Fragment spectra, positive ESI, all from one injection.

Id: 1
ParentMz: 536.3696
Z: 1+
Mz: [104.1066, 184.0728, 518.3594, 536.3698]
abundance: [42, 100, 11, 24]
assignment: ["C5H14NO+", "C5H15NO4P+", "C27H53NO6P+ loss of H2O", "C27H55NO7P+ precursor"]
ID: Level 3: LPC 19:1 | C27H54NO7P | [M+H]+. tR 505 s.

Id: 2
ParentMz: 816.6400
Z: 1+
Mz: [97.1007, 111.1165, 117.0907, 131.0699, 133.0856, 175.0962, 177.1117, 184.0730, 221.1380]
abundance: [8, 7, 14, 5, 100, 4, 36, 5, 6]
assignment: ["C7H13+", "C8H15+", "C6H13O2+", "C6H11O3+", "C6H13O3+", "C8H15O4+", "C8H17O4+", null, "C10H21O5+"]
ID: Ion C42H90NO13+, likely [M+NH4]+ of C42H86O13; structure open. Class: Organooxygen compounds. (p = 0.93). tR 696 s.
Ranked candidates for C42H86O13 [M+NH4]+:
CCCCCCCCCCCCCCCCCCOCCOCCOCCOCCOCCOCCOCCOCCOCCOCCOCCOCCO: 0.49
not listed: 0.51

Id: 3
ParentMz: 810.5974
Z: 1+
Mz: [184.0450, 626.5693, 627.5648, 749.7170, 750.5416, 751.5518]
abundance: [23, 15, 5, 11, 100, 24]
assignment: [null, "C38H76NO5+ loss of C8H9O3P", null, null, "C43H77NO7P+ loss of C3H8O", "C43H78NO7P+•"]
ID: Lipid PC 38:4 (C46H84NO8P, [M+H]+); chains and positions are not fixed. (p = 0.90). tR 1247 s.

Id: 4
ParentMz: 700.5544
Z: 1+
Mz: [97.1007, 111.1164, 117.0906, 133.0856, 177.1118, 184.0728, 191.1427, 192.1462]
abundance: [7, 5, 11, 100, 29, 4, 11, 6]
assignment: ["C7H13+", "C8H15+", "C6H13O2+", "C6H13O3+", "C8H17O4+", null, "C13H19O+", null]
ID: Ion C36H78NO11+, likely [M+NH4]+ of C36H74O11; structure open. Class: Organooxygen compounds. (p = 0.98). tR 599 s.
Ranked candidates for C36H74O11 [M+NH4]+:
CCCCCCCCCCCCCCCCOCCOCCOCCOCCOCCOCCOCCOCCOCCOCCO: 0.50
not listed: 0.50

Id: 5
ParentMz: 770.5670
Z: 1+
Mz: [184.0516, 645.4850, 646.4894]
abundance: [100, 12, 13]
assignment: [null, "C36H70O7P+ loss of C7H11NO", null]
ID: The ion is C43H81NO8P+. (p = 0.91). tR 1081 s.

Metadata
Organism or sample type: Homo sapiens
Acquired on: LTQ Velos ETD
Method: LC-MS/MS lipidomics, positive mode
Material: blood plasma
Clinical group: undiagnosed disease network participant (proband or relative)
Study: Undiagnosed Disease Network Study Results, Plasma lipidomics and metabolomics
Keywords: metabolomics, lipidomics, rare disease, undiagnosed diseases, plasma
